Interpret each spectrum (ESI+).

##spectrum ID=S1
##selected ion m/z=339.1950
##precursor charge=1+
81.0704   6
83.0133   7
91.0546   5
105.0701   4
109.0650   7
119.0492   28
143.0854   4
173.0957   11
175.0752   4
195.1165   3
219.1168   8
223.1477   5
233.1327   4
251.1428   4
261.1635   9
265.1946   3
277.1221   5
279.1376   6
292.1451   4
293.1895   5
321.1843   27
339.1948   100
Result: The ion is C22H27O3+. CE 27.5.
Peak assignments: m/z 81.0704 C6H9+ | m/z 83.0133 C4H3O2+ | m/z 91.0546 C7H7+ | m/z 105.0701 C8H9+ | m/z 109.0650 C7H9O+ | m/z 119.0492 C8H7O+ | m/z 143.0854 C11H11+ | m/z 173.0957 C12H13O+ | m/z 175.0752 C11H11O2+ | m/z 195.1165 C15H15+ | m/z 219.1168 C17H15+ | m/z 223.1477 C17H19+ | m/z 233.1327 C18H17+ | m/z 251.1428 C18H19O+ | m/z 261.1635 C20H21+ | m/z 265.1946 C20H25+ | m/z 277.1221 C19H17O2+ | m/z 279.1376 C19H19O2+ | m/z 292.1451 C20H20O2+• | m/z 293.1895 C21H25O+ | m/z 321.1843 C22H25O2+ | m/z 339.1948 C22H27O3+ precursor

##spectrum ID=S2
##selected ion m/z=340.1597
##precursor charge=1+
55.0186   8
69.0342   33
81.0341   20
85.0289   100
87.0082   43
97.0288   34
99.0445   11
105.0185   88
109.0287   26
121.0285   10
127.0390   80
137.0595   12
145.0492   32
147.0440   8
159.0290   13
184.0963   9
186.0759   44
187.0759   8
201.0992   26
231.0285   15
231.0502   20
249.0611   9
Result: The ion is C13H26NO9+. CE 27.5.
Peak assignments: m/z 55.0186 C3H3O+ | m/z 69.0342 C4H5O+ | m/z 81.0341 C5H5O+ | m/z 85.0289 C4H5O2+ | m/z 87.0082 C3H3O3+ | m/z 97.0288 C5H5O2+ | m/z 99.0445 C5H7O2+ | m/z 105.0185 C3H5O4+ | m/z 109.0287 C6H5O2+ | m/z 121.0285 C7H5O2+ | m/z 127.0390 C6H7O3+ | m/z 137.0595 C8H9O2+ | m/z 145.0492 C6H9O4+ | m/z 147.0440 C9H7O2+ | m/z 159.0290 C6H7O5+ | m/z 184.0963 C9H14NO3+ | m/z 186.0759 C8H12NO4+ | m/z 187.0759 C12H11O2+

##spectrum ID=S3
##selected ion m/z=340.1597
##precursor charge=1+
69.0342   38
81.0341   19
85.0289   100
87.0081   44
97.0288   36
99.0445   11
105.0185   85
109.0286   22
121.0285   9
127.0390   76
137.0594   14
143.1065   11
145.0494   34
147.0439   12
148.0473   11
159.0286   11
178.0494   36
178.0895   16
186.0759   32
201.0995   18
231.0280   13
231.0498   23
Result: The ion is C13H26NO9+. CE 27.5.
Peak assignments: m/z 69.0342 C4H5O+ | m/z 81.0341 C5H5O+ | m/z 85.0289 C4H5O2+ | m/z 87.0081 C3H3O3+ | m/z 97.0288 C5H5O2+ | m/z 99.0445 C5H7O2+ | m/z 105.0185 C3H5O4+ | m/z 109.0286 C6H5O2+ | m/z 121.0285 C7H5O2+ | m/z 127.0390 C6H7O3+ | m/z 137.0594 C8H9O2+ | m/z 143.1065 C8H15O2+ | m/z 145.0494 C6H9O4+ | m/z 147.0439 C9H7O2+ | m/z 159.0286 C6H7O5+ | m/z 178.0494 C9H8NO3+ | m/z 186.0759 C8H12NO4+

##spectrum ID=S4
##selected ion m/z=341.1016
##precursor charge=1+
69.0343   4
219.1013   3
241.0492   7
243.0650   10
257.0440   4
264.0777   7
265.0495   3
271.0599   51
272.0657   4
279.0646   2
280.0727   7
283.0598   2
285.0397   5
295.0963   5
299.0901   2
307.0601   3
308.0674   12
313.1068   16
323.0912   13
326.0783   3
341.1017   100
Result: Likely formula C19H16O6 ([M+H]+, ion C19H17O6+). CE 27.5.
Peak assignments: m/z 69.0343 C4H5O+ | m/z 241.0492 C14H9O4+ | m/z 243.0650 C14H11O4+ | m/z 257.0440 C14H9O5+ | m/z 264.0777 C17H12O3+• | m/z 265.0495 C16H9O4+ | m/z 271.0599 C15H11O5+ | m/z 279.0646 C17H11O4+ | m/z 280.0727 C17H12O4+• | m/z 283.0598 C16H11O5+ | m/z 285.0397 C15H9O6+ | m/z 295.0963 C18H15O4+ | m/z 307.0601 C18H11O5+ | m/z 308.0674 C18H12O5+• | m/z 313.1068 C18H17O5+ | m/z 323.0912 C19H15O5+ | m/z 341.1017 C19H17O6+ precursor

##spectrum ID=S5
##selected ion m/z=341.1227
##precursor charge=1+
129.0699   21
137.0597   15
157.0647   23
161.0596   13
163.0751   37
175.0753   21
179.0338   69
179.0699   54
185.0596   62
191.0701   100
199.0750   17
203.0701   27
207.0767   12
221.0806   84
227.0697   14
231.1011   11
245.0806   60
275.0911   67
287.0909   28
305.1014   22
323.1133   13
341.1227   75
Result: Likely formula C16H20O8 ([M+H]+, ion C16H21O8+). CE 27.5.
Peak assignments: m/z 129.0699 C10H9+ | m/z 137.0597 C8H9O2+ | m/z 157.0647 C11H9O+ | m/z 161.0596 C10H9O2+ | m/z 163.0751 C10H11O2+ | m/z 175.0753 C11H11O2+ | m/z 179.0338 C9H7O4+ | m/z 179.0699 C10H11O3+ | m/z 185.0596 C12H9O2+ | m/z 191.0701 C11H11O3+ | m/z 199.0750 C13H11O2+ | m/z 203.0701 C12H11O3+ | m/z 221.0806 C12H13O4+ | m/z 227.0697 C14H11O3+ | m/z 231.1011 C14H15O3+ | m/z 245.0806 C14H13O4+ | m/z 275.0911 C15H15O5+ | m/z 287.0909 C16H15O5+ | m/z 305.1014 C16H17O6+ | m/z 323.1133 C16H19O7+ | m/z 341.1227 C16H21O8+ precursor

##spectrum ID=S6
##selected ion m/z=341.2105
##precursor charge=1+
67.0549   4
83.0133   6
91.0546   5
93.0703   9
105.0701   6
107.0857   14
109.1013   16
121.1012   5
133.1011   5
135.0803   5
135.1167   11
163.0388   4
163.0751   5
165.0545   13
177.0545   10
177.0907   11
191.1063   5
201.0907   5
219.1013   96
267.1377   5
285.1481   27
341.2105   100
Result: The ion is C22H29O3+. CE 27.5.
Peak assignments: m/z 67.0549 C5H7+ | m/z 83.0133 C4H3O2+ | m/z 91.0546 C7H7+ | m/z 93.0703 C7H9+ | m/z 105.0701 C8H9+ | m/z 107.0857 C8H11+ | m/z 109.1013 C8H13+ | m/z 121.1012 C9H13+ | m/z 133.1011 C10H13+ | m/z 135.0803 C9H11O+ | m/z 135.1167 C10H15+ | m/z 163.0388 C9H7O3+ | m/z 163.0751 C10H11O2+ | m/z 165.0545 C9H9O3+ | m/z 177.0545 C10H9O3+ | m/z 177.0907 C11H13O2+ | m/z 191.1063 C12H15O2+ | m/z 201.0907 C13H13O2+ | m/z 219.1013 C13H15O3+ | m/z 267.1377 C18H19O2+ | m/z 285.1481 C18H21O3+ | m/z 341.2105 C22H29O3+ precursor

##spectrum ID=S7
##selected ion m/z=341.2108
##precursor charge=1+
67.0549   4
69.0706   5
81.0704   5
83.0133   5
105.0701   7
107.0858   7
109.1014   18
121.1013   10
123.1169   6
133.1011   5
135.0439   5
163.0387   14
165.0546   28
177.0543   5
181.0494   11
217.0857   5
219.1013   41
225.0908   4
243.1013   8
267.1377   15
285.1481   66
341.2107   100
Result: The ion is C22H29O3+. CE 27.5.
Peak assignments: m/z 67.0549 C5H7+ | m/z 69.0706 C5H9+ | m/z 81.0704 C6H9+ | m/z 83.0133 C4H3O2+ | m/z 105.0701 C8H9+ | m/z 107.0858 C8H11+ | m/z 109.1014 C8H13+ | m/z 121.1013 C9H13+ | m/z 123.1169 C9H15+ | m/z 133.1011 C10H13+ | m/z 135.0439 C8H7O2+ | m/z 163.0387 C9H7O3+ | m/z 165.0546 C9H9O3+ | m/z 177.0543 C10H9O3+ | m/z 217.0857 C13H13O3+ | m/z 219.1013 C13H15O3+ | m/z 225.0908 C15H13O2+ | m/z 243.1013 C15H15O3+ | m/z 267.1377 C18H19O2+ | m/z 285.1481 C18H21O3+ | m/z 341.2107 C22H29O3+ precursor

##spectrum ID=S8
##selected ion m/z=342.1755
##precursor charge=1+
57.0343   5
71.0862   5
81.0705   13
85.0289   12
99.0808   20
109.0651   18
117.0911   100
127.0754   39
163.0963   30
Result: Likely formula C13H24O9 ([M+NH4]+, ion C13H28NO9+). Class: Fatty Acyls. CE 27.5.
Peak assignments: m/z 57.0343 C3H5O+ | m/z 71.0862 C5H11+ | m/z 81.0705 C6H9+ | m/z 85.0289 C4H5O2+ | m/z 99.0808 C6H11O+ | m/z 109.0651 C7H9O+ | m/z 117.0911 C6H13O2+ | m/z 127.0754 C7H11O2+ | m/z 163.0963 C7H15O4+

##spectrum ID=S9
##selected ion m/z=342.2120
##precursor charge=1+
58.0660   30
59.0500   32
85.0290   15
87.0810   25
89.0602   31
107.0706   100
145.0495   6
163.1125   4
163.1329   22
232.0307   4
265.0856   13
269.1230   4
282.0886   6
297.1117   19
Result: The ion is C14H32NO8+. CE 27.5.
Peak assignments: m/z 59.0500 C3H7O+ | m/z 85.0290 C4H5O2+ | m/z 87.0810 C5H11O+ | m/z 89.0602 C4H9O2+ | m/z 107.0706 C4H11O3+ | m/z 145.0495 C6H9O4+ | m/z 163.1125 C11H15O+ | m/z 163.1329 C8H19O3+ | m/z 269.1230 C10H21O8+

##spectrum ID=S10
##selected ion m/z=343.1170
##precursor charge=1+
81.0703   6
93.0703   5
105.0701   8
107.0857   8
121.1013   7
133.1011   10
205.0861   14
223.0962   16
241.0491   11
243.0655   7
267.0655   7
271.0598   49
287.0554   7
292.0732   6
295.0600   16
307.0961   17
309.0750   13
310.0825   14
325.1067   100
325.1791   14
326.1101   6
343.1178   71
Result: The ion is C19H19O6+. CE 27.5.
Peak assignments: m/z 81.0703 C6H9+ | m/z 93.0703 C7H9+ | m/z 105.0701 C8H9+ | m/z 107.0857 C8H11+ | m/z 121.1013 C9H13+ | m/z 133.1011 C10H13+ | m/z 205.0861 C12H13O3+ | m/z 223.0962 C12H15O4+ | m/z 241.0491 C14H9O4+ | m/z 243.0655 C14H11O4+ | m/z 267.0655 C16H11O4+ | m/z 271.0598 C15H11O5+ | m/z 287.0554 C15H11O6+ | m/z 295.0600 C17H11O5+ | m/z 307.0961 C19H15O4+ | m/z 309.0750 C18H13O5+ | m/z 325.1067 C19H17O5+ | m/z 343.1178 C19H19O6+ precursor

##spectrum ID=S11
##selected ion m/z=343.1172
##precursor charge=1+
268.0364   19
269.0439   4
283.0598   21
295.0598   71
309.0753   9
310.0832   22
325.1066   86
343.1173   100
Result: Likely formula C19H18O6 ([M+H]+, ion C19H19O6+). CE 27.5.
Peak assignments: m/z 268.0364 C15H8O5+• | m/z 269.0439 C15H9O5+ | m/z 283.0598 C16H11O5+ | m/z 295.0598 C17H11O5+ | m/z 309.0753 C18H13O5+ | m/z 310.0832 C18H14O5+• | m/z 325.1066 C19H17O5+ | m/z 343.1173 C19H19O6+ precursor

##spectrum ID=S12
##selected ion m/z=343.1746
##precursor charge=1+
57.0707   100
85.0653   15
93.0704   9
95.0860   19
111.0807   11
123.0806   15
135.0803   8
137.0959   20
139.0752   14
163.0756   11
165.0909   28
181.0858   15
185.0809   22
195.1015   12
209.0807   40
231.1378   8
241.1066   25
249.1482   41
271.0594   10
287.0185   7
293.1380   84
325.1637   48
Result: The ion is C17H27O7+. CE 27.5.
Peak assignments: m/z 57.0707 C4H9+ | m/z 85.0653 C5H9O+ | m/z 93.0704 C7H9+ | m/z 95.0860 C7H11+ | m/z 111.0807 C7H11O+ | m/z 123.0806 C8H11O+ | m/z 135.0803 C9H11O+ | m/z 137.0959 C9H13O+ | m/z 139.0752 C8H11O2+ | m/z 163.0756 C10H11O2+ | m/z 165.0909 C10H13O2+ | m/z 181.0858 C10H13O3+ | m/z 185.0809 C9H13O4+ | m/z 195.1015 C11H15O3+ | m/z 209.0807 C11H13O4+ | m/z 231.1378 C15H19O2+ | m/z 241.1066 C12H17O5+ | m/z 249.1482 C15H21O3+ | m/z 293.1380 C16H21O5+ | m/z 325.1637 C17H25O6+

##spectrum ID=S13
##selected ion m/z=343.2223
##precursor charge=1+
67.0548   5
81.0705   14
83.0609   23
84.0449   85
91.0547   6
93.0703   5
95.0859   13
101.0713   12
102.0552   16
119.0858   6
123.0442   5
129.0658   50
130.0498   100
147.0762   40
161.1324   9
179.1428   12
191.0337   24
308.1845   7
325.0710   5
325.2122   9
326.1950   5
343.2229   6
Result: Likely formula C17H30N2O5 ([M+H]+, ion C17H31N2O5+). Class: Carboxylic acids and derivatives. CE 27.5.
Peak assignments: m/z 67.0548 C5H7+ | m/z 81.0705 C6H9+ | m/z 83.0609 C4H7N2+ | m/z 84.0449 C4H6NO+ | m/z 91.0547 C7H7+ | m/z 93.0703 C7H9+ | m/z 95.0859 C7H11+ | m/z 101.0713 C4H9N2O+ | m/z 102.0552 C4H8NO2+ | m/z 119.0858 C9H11+ | m/z 123.0442 C7H7O2+ | m/z 129.0658 C5H9N2O2+ | m/z 130.0498 C5H8NO3+ | m/z 147.0762 C5H11N2O3+ | m/z 161.1324 C12H17+ | m/z 179.1428 C12H19O+ | m/z 325.2122 C17H29N2O4+ | m/z 343.2229 C17H31N2O5+ precursor

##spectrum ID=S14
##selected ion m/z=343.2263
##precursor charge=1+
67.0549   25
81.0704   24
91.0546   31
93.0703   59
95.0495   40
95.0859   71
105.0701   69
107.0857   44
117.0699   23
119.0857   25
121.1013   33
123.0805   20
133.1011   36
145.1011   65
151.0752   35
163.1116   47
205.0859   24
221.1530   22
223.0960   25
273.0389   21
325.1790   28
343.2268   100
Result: The ion is C22H31O3+. CE 27.5.
Peak assignments: m/z 67.0549 C5H7+ | m/z 81.0704 C6H9+ | m/z 91.0546 C7H7+ | m/z 93.0703 C7H9+ | m/z 95.0495 C6H7O+ | m/z 95.0859 C7H11+ | m/z 105.0701 C8H9+ | m/z 107.0857 C8H11+ | m/z 117.0699 C9H9+ | m/z 119.0857 C9H11+ | m/z 121.1013 C9H13+ | m/z 123.0805 C8H11O+ | m/z 133.1011 C10H13+ | m/z 145.1011 C11H13+ | m/z 151.0752 C9H11O2+ | m/z 163.1116 C11H15O+ | m/z 205.0859 C12H13O3+ | m/z 221.1530 C14H21O2+ | m/z 343.2268 C22H31O3+ precursor

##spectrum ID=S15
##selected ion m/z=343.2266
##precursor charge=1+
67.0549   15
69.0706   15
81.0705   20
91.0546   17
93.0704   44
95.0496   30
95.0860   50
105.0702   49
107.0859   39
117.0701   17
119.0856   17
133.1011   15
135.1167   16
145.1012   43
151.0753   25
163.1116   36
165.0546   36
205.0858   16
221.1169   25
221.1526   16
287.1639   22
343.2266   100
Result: The ion is C22H31O3+. CE 27.5.
Peak assignments: m/z 67.0549 C5H7+ | m/z 69.0706 C5H9+ | m/z 81.0705 C6H9+ | m/z 91.0546 C7H7+ | m/z 93.0704 C7H9+ | m/z 95.0496 C6H7O+ | m/z 95.0860 C7H11+ | m/z 105.0702 C8H9+ | m/z 107.0859 C8H11+ | m/z 117.0701 C9H9+ | m/z 119.0856 C9H11+ | m/z 133.1011 C10H13+ | m/z 135.1167 C10H15+ | m/z 145.1012 C11H13+ | m/z 151.0753 C9H11O2+ | m/z 163.1116 C11H15O+ | m/z 165.0546 C9H9O3+ | m/z 205.0858 C12H13O3+ | m/z 221.1169 C13H17O3+ | m/z 287.1639 C18H23O3+ | m/z 343.2266 C22H31O3+ precursor

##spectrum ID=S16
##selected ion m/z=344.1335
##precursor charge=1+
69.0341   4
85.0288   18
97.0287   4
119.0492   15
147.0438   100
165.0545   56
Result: Likely formula C15H18O8 ([M+NH4]+, ion C15H22NO8+). Class: Organooxygen compounds. CE 27.5.
Ranked candidates for C15H18O8 [M+NH4]+: O=C(O)C=Cc1ccc(OC2OC(CO)C(O)C(O)C2O)cc1, p=0.30 | Coumaroyl Hexoside, O=C(C=Cc1ccc(O)cc1)OC1OC(CO)C(O)C(O)C1O, p=0.08 | O=C(O)C=Cc1ccccc1OC1OC(CO)C(O)C(O)C1O, p=0.05 | other, p=0.57
Peak assignments: m/z 69.0341 C4H5O+ | m/z 85.0288 C4H5O2+ | m/z 97.0287 C5H5O2+ | m/z 119.0492 C8H7O+ | m/z 147.0438 C9H7O2+ | m/z 165.0545 C9H9O3+

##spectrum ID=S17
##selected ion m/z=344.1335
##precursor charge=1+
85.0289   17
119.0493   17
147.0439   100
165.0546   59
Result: Likely formula C15H18O8 ([M+NH4]+, ion C15H22NO8+). Class: Organooxygen compounds. CE 27.5.
Ranked candidates for C15H18O8 [M+NH4]+: O=C(O)C=Cc1ccc(OC2OC(CO)C(O)C(O)C2O)cc1, p=0.30 | Coumaroyl Hexoside, O=C(C=Cc1ccc(O)cc1)OC1OC(CO)C(O)C(O)C1O, p=0.08 | O=C(O)C=Cc1ccccc1OC1OC(CO)C(O)C(O)C1O, p=0.05 | other, p=0.57
Peak assignments: m/z 85.0289 C4H5O2+ | m/z 119.0493 C8H7O+ | m/z 147.0439 C9H7O2+ | m/z 165.0546 C9H9O3+

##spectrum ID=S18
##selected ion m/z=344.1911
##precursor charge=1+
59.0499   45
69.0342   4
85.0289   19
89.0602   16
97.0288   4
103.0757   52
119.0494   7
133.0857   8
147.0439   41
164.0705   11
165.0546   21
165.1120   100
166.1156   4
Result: Likely formula C13H26O9 ([M+NH4]+, ion C13H30NO9+). Class: Organooxygen compounds. CE 27.5.
Ranked candidates for C13H26O9 [M+NH4]+: COCCOCCOCCOC1OC(CO)C(O)C(O)C1O (in silico), p=0.21 | other, p=0.79
Peak assignments: m/z 59.0499 C3H7O+ | m/z 69.0342 C4H5O+ | m/z 85.0289 C4H5O2+ | m/z 89.0602 C4H9O2+ | m/z 97.0288 C5H5O2+ | m/z 103.0757 C5H11O2+ | m/z 119.0494 C8H7O+ | m/z 133.0857 C6H13O3+ | m/z 147.0439 C9H7O2+ | m/z 164.0705 C9H10NO2+ | m/z 165.0546 C9H9O3+ | m/z 165.1120 C7H17O4+

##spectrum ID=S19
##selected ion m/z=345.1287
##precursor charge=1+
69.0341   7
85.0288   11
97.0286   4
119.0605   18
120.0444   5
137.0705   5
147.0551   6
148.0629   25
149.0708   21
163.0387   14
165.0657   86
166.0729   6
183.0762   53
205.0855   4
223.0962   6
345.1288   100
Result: Likely formula C14H20N2O8 ([M+H]+, ion C14H21N2O8+). CE 27.5.
Peak assignments: m/z 69.0341 C4H5O+ | m/z 85.0288 C4H5O2+ | m/z 97.0286 C5H5O2+ | m/z 119.0605 C7H7N2+ | m/z 120.0444 C7H6NO+ | m/z 137.0705 C7H9N2O+ | m/z 147.0551 C8H7N2O+ | m/z 148.0629 C8H8N2O+• | m/z 149.0708 C8H9N2O+ | m/z 163.0387 C9H7O3+ | m/z 165.0657 C8H9N2O2+ | m/z 183.0762 C8H11N2O3+ | m/z 205.0855 C12H13O3+ | m/z 223.0962 C12H15O4+ | m/z 345.1288 C14H21N2O8+ precursor

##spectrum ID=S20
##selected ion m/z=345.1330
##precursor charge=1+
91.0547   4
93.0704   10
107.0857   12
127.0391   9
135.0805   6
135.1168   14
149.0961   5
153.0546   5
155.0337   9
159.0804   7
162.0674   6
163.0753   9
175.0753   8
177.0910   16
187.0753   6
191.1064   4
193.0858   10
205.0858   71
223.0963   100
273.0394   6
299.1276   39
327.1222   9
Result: Likely formula C19H20O6 ([M+H]+, ion C19H21O6+). CE 27.5.
Peak assignments: m/z 91.0547 C7H7+ | m/z 93.0704 C7H9+ | m/z 107.0857 C8H11+ | m/z 127.0391 C6H7O3+ | m/z 135.0805 C9H11O+ | m/z 135.1168 C10H15+ | m/z 149.0961 C10H13O+ | m/z 153.0546 C8H9O3+ | m/z 155.0337 C7H7O4+ | m/z 159.0804 C11H11O+ | m/z 163.0753 C10H11O2+ | m/z 175.0753 C11H11O2+ | m/z 177.0910 C11H13O2+ | m/z 187.0753 C12H11O2+ | m/z 191.1064 C12H15O2+ | m/z 193.0858 C11H13O3+ | m/z 205.0858 C12H13O3+ | m/z 223.0963 C12H15O4+ | m/z 273.0394 C14H9O6+ | m/z 299.1276 C18H19O4+ | m/z 327.1222 C19H19O5+

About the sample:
Organism listed for the study: Hypericum longistylum
Acquired on: Q Exactive
Data set: Reference metabolome of Hypericum longistylum, several tissues, redundant spectra removed
